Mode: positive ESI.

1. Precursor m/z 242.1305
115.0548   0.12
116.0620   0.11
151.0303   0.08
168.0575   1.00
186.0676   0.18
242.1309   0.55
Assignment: Best structure, with high confidence: threo-Dihydrobupropion, CC(NC(C)(C)C)C(O)c1cccc(Cl)c1 (C13H20ClNO, [M+H]+). Confidence 0.92. RT = 0.4 min.
Ranked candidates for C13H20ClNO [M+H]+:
- 92% threo-Dihydrobupropion, CC(NC(C)(C)C)C(O)c1cccc(Cl)c1
- 8% something else
Assigned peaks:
- 115.0548 = C9H7+
- 116.0620 = C9H8+•
- 168.0575 = C9H11ClN+ loss of C4H10O
- 186.0676 = C9H13ClNO+ from *NC(C)C(O)c1cccc(Cl)c1
- 242.1309 = C13H21ClNO+ (precursor)

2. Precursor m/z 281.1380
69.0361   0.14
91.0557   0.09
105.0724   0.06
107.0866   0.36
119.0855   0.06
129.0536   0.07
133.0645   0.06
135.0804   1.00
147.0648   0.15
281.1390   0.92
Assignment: Composition C15H21O5+; not identified further. Confidence 0.99. RT = 0.5 min.
Assigned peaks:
- 107.0866 = C8H11+
- 119.0855 = C9H11+
- 133.0645 = C9H9O+
- 135.0804 = C9H11O+
- 147.0648 = C6H11O4+
- 281.1390 = C15H21O5+ (precursor)

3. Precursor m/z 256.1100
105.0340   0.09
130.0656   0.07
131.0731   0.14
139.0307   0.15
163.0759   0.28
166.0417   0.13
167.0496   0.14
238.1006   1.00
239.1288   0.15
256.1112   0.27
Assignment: Formula C13H18ClNO2, ion [M+H]+. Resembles Radafaxine (CC1NC(C)(C)COC1(O)c1cccc(Cl)c1) but not peak for peak; possibly an isomer. Ambiguous: hydroxybupropion (CC(NC(C)(C)CO)C(=O)c1cccc(Cl)c1) fits too. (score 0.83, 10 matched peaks). RT = 0.5 min.
Assigned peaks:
- 130.0656 = C9H8N+
- 131.0731 = C9H9N+•
- 139.0307 = C8H8Cl+
- 166.0417 = C9H9ClN+ loss of C4H10O2
- 167.0496 = C9H10ClN+•
- 238.1006 = C13H17ClNO+ loss of H2O
- 256.1112 = C13H19ClNO2+ (precursor)

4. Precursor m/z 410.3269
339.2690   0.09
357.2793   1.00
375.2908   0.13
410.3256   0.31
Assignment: ChenoDeoxyCholic acid, CC(CCC(=O)O)C1CCC2C3C(O)CC4CC(O)CCC4(C)C3CCC12C or a close isomer (C24H40O4, [M+NH4]+). Likely class: Steroids and steroid derivatives. Confidence 0.96. RT = 0.6 min.
Ranked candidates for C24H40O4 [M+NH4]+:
- 30% Deoxycholic acid, CC(CCC(=O)O)C1CCC2C3CCC4CC(O)CCC4(C)C3CC(O)C12C
- 11% ChenoDeoxyCholic acid, CC(CCC(=O)O)C1CCC2C3C(O)CC4CC(O)CCC4(C)C3CCC12C
- 9% Hyodeoxycholic acid, CC(CCC(=O)O)C1CCC2C3CC(O)C4CC(O)CCC4(C)C3CCC12C
- 5% 11beta,12beta-Dihydroxy-5beta-cholan-24-oic Acid, CC(CCC(=O)O)C1CCC2C3CCC4CCCCC4(C)C3C(O)C(O)C12C
- 5% CC(CCC(=O)O)C1CCC2C3CCC4CC(O)CCC4(C)C3C(O)CC12C
- 40% something else
Assigned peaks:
- 339.2690 = C24H35O+ loss of H9NO3
- 357.2793 = C24H37O2+ loss of 2 H2O + NH3
- 375.2908 = C24H39O3+ loss of H2O + NH3
- 410.3256 = C24H44NO4+ (precursor)

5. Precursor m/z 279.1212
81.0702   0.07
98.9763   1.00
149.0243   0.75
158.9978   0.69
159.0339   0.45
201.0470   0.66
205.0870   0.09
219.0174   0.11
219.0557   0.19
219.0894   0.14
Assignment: Not annotated. RT = 0.8 min

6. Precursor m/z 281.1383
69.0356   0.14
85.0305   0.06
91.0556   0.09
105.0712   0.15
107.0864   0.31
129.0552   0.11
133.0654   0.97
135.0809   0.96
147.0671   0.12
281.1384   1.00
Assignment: Composition C15H21O5+; not identified further. Confidence 0.99. RT = 0.8 min.
Assigned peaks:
- 107.0864 = C8H11+
- 129.0552 = C6H9O3+
- 133.0654 = C9H9O+
- 135.0809 = C9H11O+
- 281.1384 = C15H21O5+ (precursor)

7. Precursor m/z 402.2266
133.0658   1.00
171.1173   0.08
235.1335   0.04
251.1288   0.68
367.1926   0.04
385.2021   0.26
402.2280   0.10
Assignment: Tentative composition C23H32NO5+. Confidence 0.67. RT = 0.9 min.
Assigned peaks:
- 133.0658 = C9H9O+
- 171.1173 = C13H15+
- 235.1335 = C14H19O3+
- 251.1288 = C14H19O4+
- 367.1926 = C23H27O4+ loss of H2O + NH3
- 385.2021 = C23H29O5+ loss of NH3
- 402.2280 = C23H32NO5+ (precursor)

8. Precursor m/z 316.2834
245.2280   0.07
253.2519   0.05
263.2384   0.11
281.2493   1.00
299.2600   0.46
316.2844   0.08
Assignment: Ion C18H38NO3+, likely [M+NH4]+ of C18H34O3; structure open. Likely class: Fatty Acyls. Confidence 0.98. RT = 1.0 min.
Ranked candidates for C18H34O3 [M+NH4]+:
- 19% 10-Oxooctadecanoic acid, CCCCCCCCC(=O)CCCCCCCCC(=O)O
- 13% FA 18:1+1O, CCCCCCCCC1OC1CCCCCCCC(=O)O
- 10% 9-Oxooctadecanoic acid, CCCCCCCCCC(=O)CCCCCCCC(=O)O
- 3% 8-oxo-octadecanoic acid, CCCCCCCCCCC(=O)CCCCCCC(=O)O
- 3% 12-Oxooctadecanoic acid, CCCCCCC(=O)CCCCCCCCCCC(=O)O
- 52% something else
Assigned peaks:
- 245.2280 = C18H29+ loss of H9NO3
- 253.2519 = C17H33O+ loss of CH5NO2
- 263.2384 = C18H31O+ loss of 2 H2O + NH3
- 281.2493 = C18H33O2+ loss of H2O + NH3
- 299.2600 = C18H35O3+ loss of NH3
- 316.2844 = C18H38NO3+ (precursor)

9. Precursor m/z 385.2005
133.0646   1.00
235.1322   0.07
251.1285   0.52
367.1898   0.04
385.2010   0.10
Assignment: Composition C23H29O5+; not identified further. Confidence 0.99. RT = 1.0 min.
Assigned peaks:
- 133.0646 = C9H9O+
- 235.1322 = C14H19O3+
- 251.1285 = C14H19O4+
- 367.1898 = C23H27O4+ loss of H2O
- 385.2010 = C23H29O5+ (precursor)

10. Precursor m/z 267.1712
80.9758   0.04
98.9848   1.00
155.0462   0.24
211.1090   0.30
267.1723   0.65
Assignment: Best structure, with high confidence: Tributyl phosphate, CCCCOP(=O)(OCCCC)OCCCC (C12H27O4P, [M+H]+). Confidence 0.92. RT = 1.1 min.
Ranked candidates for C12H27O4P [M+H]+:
- 92% Tributyl phosphate, CCCCOP(=O)(OCCCC)OCCCC
- 8% something else
Assigned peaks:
- 98.9848 = H4O4P+
- 155.0462 = C4H12O4P+
- 211.1090 = C8H20O4P+ from *OP(=O)(OCCCC)OCCCC
- 267.1723 = C12H28O4P+ (precursor)

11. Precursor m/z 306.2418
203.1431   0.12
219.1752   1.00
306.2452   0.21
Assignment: Composition C19H32NO2+; not identified further. Confidence 0.99. RT = 1.2 min.
Assigned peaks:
- 203.1431 = C14H19O+
- 219.1752 = C15H23O+ loss of C4H9NO
- 306.2452 = C19H32NO2+ (precursor)

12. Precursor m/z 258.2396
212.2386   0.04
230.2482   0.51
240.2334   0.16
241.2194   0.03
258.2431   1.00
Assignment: Unassigned. RT = 1.3 min

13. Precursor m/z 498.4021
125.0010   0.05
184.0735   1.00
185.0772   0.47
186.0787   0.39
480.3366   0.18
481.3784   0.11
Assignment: Unassigned. RT = 1.4 min

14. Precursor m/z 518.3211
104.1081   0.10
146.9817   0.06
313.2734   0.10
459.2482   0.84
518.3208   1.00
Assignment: C24H50NO7P, seen as [M+Na]+: LPC 16:0. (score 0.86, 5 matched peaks). RT = 1.5 min.
Assigned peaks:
- 104.1081 = C5H14NO+
- 146.9817 = C2H5NaO4P+
- 313.2734 = C19H37O3+
- 459.2482 = C21H41NaO7P+ loss of C3H9N
- 518.3208 = C24H50NNaO7P+ (precursor)

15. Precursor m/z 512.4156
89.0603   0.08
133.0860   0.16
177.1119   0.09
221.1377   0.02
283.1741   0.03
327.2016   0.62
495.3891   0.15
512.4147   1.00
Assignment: Ion C26H58NO8+, likely [M+NH4]+ of C26H54O8; structure open. Confidence 0.97. RT = 1.6 min.
Ranked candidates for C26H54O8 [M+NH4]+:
- 18% Dodecylheptaglycol, CCCCCCCCCCCCOCCOCCOCCOCCOCCOCCOCCO
- 7% CCCCCCCCCCC(C)OCCOCCOCCOCCOCCOCCOCCO (in silico)
- 6% CCCCCCCC(CCCC)OCCOCCOCCOCCOCCOCCOCCO
- 69% something else
Assigned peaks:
- 89.0603 = C4H9O2+
- 133.0860 = C6H13O3+
- 177.1119 = C8H17O4+
- 221.1377 = C10H21O5+
- 283.1741 = C12H27O7+
- 327.2016 = C14H31O8+
- 495.3891 = C26H55O8+ loss of NH3
- 512.4147 = C26H58NO8+ (precursor)

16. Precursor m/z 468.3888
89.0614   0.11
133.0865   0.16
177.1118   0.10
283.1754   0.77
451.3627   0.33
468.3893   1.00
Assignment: Ion C24H54NO7+, likely [M+NH4]+ of C24H50O7; structure open. Confidence 0.98. RT = 1.7 min.
Ranked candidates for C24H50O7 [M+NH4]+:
- 45% Hexaethylene glycol monododecyl ether, CCCCCCCCCCCCOCCOCCOCCOCCOCCOCCO
- 4% CCCCCCCCCCC(C)OCCOCCOCCOCCOCCOCCO (in silico)
- 3% CCCCCCCC(CCCC)OCCOCCOCCOCCOCCOCCO
- 48% something else
Assigned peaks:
- 283.1754 = C12H27O7+
- 451.3627 = C24H51O7+ loss of NH3
- 468.3893 = C24H54NO7+ (precursor)

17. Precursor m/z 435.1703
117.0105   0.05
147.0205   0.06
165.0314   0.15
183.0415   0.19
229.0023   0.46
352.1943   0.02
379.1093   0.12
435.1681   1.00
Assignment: Ion C19H33O7P2+, likely [M+H]+ of C19H32O7P2; structure open. Confidence 0.94. RT = 1.9 min.
Ranked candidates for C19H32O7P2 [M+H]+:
- 20% CC(C)(C)c1ccc(OP2OCC(CO)(COP(O)O)CO2)c(C(C)(C)C)c1 (in silico)
- 80% something else
Assigned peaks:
- 147.0205 = C5H8O3P+
- 165.0314 = C5H10O4P+
- 229.0023 = C5H11O6P2+
- 379.1093 = C15H25O7P2+ loss of C4H8
- 435.1681 = C19H33O7P2+ (precursor)

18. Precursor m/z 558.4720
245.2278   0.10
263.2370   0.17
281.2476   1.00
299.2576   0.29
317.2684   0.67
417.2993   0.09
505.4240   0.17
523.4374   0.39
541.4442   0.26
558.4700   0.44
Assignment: Tentative composition C32H64NO6+. Confidence 0.89. RT = 1.9 min.
Assigned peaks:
- 245.2278 = C18H29+
- 263.2370 = C18H31O+
- 281.2476 = C18H33O2+
- 299.2576 = C18H35O3+
- 317.2684 = C18H37O4+
- 505.4240 = C32H57O4+ loss of 2 H2O + NH3
- 523.4374 = C32H59O5+ loss of H2O + NH3
- 541.4442 = C32H61O6+ loss of NH3
- 558.4700 = C32H64NO6+ (precursor)

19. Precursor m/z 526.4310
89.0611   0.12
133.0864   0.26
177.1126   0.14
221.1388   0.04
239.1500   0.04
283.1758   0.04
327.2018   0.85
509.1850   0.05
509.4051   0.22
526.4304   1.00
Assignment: Ion C27H60NO8+, likely [M+NH4]+ of C27H56O8; structure open. Confidence 0.92. RT = 1.9 min.
Assigned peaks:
- 239.1500 = C10H23O6+
- 283.1758 = C12H27O7+
- 327.2018 = C14H31O8+
- 509.4051 = C27H57O8+ loss of NH3
- 526.4304 = C27H60NO8+ (precursor)

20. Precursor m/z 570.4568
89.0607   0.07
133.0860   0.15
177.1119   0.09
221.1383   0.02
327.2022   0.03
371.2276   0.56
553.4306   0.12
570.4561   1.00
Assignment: Ion C29H64NO9+, likely [M+NH4]+ of C29H60O9; structure open. Confidence 0.96. RT = 2.0 min.
Ranked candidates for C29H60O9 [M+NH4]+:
- 23% CCCCCCCCCCCC(C)OCCOCCOCCOCCOCCOCCOCCOCCO
- 6% CCCCCCCCCCCCCOCCOCCOCCOCCOCCOCCOCCOCCO
- 3% CCCCCCC(CCCCCC)OCCOCCOCCOCCOCCOCCOCCOCCO (in silico)
- 68% something else
Assigned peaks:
- 89.0607 = C4H9O2+
- 133.0860 = C6H13O3+
- 177.1119 = C8H17O4+
- 221.1383 = C10H21O5+
- 327.2022 = C14H31O8+
- 371.2276 = C16H35O9+
- 553.4306 = C29H61O9+ loss of NH3
- 570.4561 = C29H64NO9+ (precursor)

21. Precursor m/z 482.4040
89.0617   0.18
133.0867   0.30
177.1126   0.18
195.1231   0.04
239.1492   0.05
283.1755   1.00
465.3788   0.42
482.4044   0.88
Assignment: Ion C25H56NO7+, likely [M+NH4]+ of C25H52O7; structure open. Confidence 0.94. RT = 2.0 min.
Ranked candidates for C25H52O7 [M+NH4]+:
- 22% CCCCCCCCCCCCCOCCOCCOCCOCCOCCOCCO
- 10% CCCCCCCCCCCC(C)OCCOCCOCCOCCOCCOCCO (in silico)
- 68% something else
Assigned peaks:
- 195.1231 = C8H19O5+
- 239.1492 = C10H23O6+
- 283.1755 = C12H27O7+
- 465.3788 = C25H53O7+ loss of NH3
- 482.4044 = C25H56NO7+ (precursor)

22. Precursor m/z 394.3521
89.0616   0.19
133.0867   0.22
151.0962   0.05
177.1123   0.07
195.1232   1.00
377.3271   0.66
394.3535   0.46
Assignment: Ion C21H48NO5+, likely [M+NH4]+ of C21H44O5; structure open. Likely class: Organooxygen compounds. Confidence 0.95. RT = 2.2 min.
Ranked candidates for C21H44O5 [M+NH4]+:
- 26% 2-[2-[2-(2-tridecoxyethoxy)ethoxy]ethoxy]ethanol, CCCCCCCCCCCCCOCCOCCOCCOCCO
- 3% 2-[2-[2-[2-(11-methyldodecoxy)ethoxy]ethoxy]ethoxy]ethanol, CC(C)CCCCCCCCCCOCCOCCOCCOCCO
- 71% something else
Assigned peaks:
- 151.0962 = C6H15O4+
- 195.1232 = C8H19O5+
- 377.3271 = C21H45O5+ loss of NH3
- 394.3535 = C21H48NO5+ (precursor)

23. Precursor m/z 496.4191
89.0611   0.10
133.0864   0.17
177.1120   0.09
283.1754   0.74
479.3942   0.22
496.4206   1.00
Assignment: Ion C26H58NO7+, likely [M+NH4]+ of C26H54O7; structure open. Likely class: Organooxygen compounds. Confidence 0.99. RT = 2.4 min.
Ranked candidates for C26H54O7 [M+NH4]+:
- 30% 3,6,9,12,15,18-Hexaoxadotriacontan-1-ol, CCCCCCCCCCCCCCOCCOCCOCCOCCOCCOCCO
- 7% CCCCCCCCCCCCC(C)OCCOCCOCCOCCOCCOCCO (in silico)
- 63% something else
Assigned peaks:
- 283.1754 = C12H27O7+
- 479.3942 = C26H55O7+ loss of NH3
- 496.4206 = C26H58NO7+ (precursor)

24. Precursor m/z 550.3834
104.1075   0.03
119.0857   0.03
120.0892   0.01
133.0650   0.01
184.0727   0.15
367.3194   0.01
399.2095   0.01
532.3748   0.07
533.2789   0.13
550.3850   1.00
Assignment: Fragments are those of a lysophosphatidylcholine. Mass fits LPC 20:1, C28H56NO7P, as [M+H]+. RT = 2.5 min.
Assigned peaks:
- 104.1075 = C5H14NO+
- 119.0857 = C9H11+
- 133.0650 = C9H9O+
- 184.0727 = C5H15NO4P+
- 367.3194 = C23H43O3+
- 532.3748 = C28H55NO6P+ loss of H2O
- 550.3850 = C28H57NO7P+ (precursor)

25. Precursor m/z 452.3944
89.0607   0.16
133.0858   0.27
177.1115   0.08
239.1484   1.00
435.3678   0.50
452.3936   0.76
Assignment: Ion C24H54NO6+, likely [M+NH4]+ of C24H50O6; structure open. Likely class: Organooxygen compounds. Confidence 0.98. RT = 2.5 min.
Ranked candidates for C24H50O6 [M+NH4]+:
- 43% CCCCCCCCCCCCCCOCCOCCOCCOCCOCCO
- 5% CCCCCCCCCCCCC(C)OCCOCCOCCOCCOCCO (in silico)
- 52% something else
Assigned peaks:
- 239.1484 = C10H23O6+
- 435.3678 = C24H51O6+ loss of NH3
- 452.3936 = C24H54NO6+ (precursor)

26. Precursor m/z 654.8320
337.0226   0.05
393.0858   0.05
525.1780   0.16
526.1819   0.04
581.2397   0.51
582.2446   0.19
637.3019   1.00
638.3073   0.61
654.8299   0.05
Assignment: Not annotated. RT = 2.6 min

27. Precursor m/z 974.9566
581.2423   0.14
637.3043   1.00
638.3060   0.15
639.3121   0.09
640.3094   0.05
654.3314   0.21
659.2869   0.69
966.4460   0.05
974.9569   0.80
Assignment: Not annotated. RT = 2.6 min

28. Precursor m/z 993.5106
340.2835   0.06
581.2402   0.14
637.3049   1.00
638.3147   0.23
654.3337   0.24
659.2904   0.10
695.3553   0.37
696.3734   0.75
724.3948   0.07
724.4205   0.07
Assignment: Unknown. RT = 2.6 min

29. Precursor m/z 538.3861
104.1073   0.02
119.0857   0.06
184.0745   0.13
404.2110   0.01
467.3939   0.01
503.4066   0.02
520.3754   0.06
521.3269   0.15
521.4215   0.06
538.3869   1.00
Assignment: lysophosphatidylcholine; LPC 19:0; C27H56NO7P; [M+H]+. RT = 2.7 min.
Assigned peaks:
- 104.1073 = C5H14NO+
- 119.0857 = C9H11+
- 184.0745 = C5H15NO4P+
- 520.3754 = C27H55NO6P+ loss of H2O
- 538.3869 = C27H57NO7P+ (precursor)

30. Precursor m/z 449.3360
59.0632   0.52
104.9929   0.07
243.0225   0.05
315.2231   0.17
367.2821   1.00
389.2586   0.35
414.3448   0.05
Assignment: No confident match or formula. RT = 3.1 min

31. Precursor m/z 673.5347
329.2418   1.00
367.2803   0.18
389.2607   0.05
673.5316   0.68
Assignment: Unassigned. RT = 3.2 min

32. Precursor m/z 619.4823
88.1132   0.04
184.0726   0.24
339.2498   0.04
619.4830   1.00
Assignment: SM 28:1;O2, C33H67N2O6P, [M+H]+; sphingomyelin by its class-specific fragments. RT = 3.5 min.
Assigned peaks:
- 88.1132 = C5H14N+
- 184.0726 = C5H15NO4P+
- 619.4830 = C33H68N2O6P+ (precursor)

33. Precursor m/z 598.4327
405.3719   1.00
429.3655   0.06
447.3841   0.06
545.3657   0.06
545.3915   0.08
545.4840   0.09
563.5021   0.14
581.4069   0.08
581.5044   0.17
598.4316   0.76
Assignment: Ion C33H60NO8+, likely [M+NH4]+ of C33H56O8; structure open. Confidence 0.94. RT = 4.0 min.
Ranked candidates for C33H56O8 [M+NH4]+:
- 21% CCCCCCCCCCCCCCCCCCCCCc1cc(O)cc(OC2OC(C(=O)O)C(O)C(O)C2O)c1 (in silico)
- 79% something else
Assigned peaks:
- 405.3719 = C27H49O2+
- 447.3841 = C29H51O3+
- 581.4069 = C33H57O8+ loss of NH3
- 598.4316 = C33H60NO8+ (precursor)

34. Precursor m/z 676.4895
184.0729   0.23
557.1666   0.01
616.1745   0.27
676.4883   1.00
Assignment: Level 3: PC 28:1 | C36H70NO8P | [M+H]+. RT = 4.6 min.
Assigned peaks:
- 184.0729 = C5H15NO4P+
- 676.4883 = C36H71NO8P+ (precursor)

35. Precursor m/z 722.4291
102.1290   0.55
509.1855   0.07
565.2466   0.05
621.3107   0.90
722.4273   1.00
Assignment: Not annotated. RT = 4.7 min

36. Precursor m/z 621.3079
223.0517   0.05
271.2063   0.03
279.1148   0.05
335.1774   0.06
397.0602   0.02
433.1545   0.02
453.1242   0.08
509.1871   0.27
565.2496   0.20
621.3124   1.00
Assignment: Ion C33H51O7P2+, likely [M+H]+ of C33H50O7P2; structure open. Likely class: Benzene and substituted derivatives. Confidence 0.94. RT = 4.8 min.
Ranked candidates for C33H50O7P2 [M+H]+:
- 30% CC(C)(C)c1ccc(OP2OCC3(CO2)COP(=O)(Oc2ccc(C(C)(C)C)cc2C(C)(C)C)OC3)c(C(C)(C)C)c1
- 4% CC(C)(C)c1ccc(OP2(=O)OCC3(CO2)COP(=O)(c2ccc(C(C)(C)C)cc2C(C)(C)C)OC3)c(C(C)(C)C)c1 (in silico)
- 66% something else
Assigned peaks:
- 223.0517 = C11H12O3P+
- 271.2063 = C19H27O+
- 279.1148 = C15H20O3P+
- 335.1774 = C19H28O3P+
- 397.0602 = C17H19O7P2+
- 433.1545 = C19H31O7P2+
- 453.1242 = C21H27O7P2+
- 509.1871 = C25H35O7P2+
- 565.2496 = C29H43O7P2+ loss of C4H8
- 621.3124 = C33H51O7P2+ (precursor)

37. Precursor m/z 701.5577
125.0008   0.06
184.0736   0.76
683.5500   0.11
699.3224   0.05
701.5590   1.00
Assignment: Lipid: SM 34:2;O2 (C39H77N2O6P, [M+H]+). Only the total of carbons and double bonds is known. RT = 5.2 min.
Assigned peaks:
- 125.0008 = C2H6O4P+
- 184.0736 = C5H15NO4P+
- 683.5500 = C39H76N2O5P+ loss of H2O
- 701.5590 = C39H78N2O6P+ (precursor)

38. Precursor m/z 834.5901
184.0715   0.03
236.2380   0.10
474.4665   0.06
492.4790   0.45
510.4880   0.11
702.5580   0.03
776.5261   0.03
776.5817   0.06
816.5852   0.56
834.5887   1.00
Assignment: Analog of Hex2Cer 26:1;O2; mass difference +84.0939, +C6H12. So [M+H]+ of C44H83NO13. The formula is firmer than the structure. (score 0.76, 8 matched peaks). RT = 5.2 min.
Assigned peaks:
- 474.4665 = C32H60NO+
- 492.4790 = C32H62NO2+
- 510.4880 = C32H64NO3+
- 816.5852 = C44H82NO12+ loss of H2O
- 834.5887 = C44H84NO13+ (precursor)

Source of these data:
Source: Homo sapiens
Study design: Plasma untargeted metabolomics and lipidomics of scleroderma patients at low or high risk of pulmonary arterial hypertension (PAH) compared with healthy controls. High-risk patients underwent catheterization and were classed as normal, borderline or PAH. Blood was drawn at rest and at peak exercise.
This injection: treatment: rest; clinical group: healthy control; method: reversed-phase LC-MS, positive mode, QTOF; material: plasma
Study: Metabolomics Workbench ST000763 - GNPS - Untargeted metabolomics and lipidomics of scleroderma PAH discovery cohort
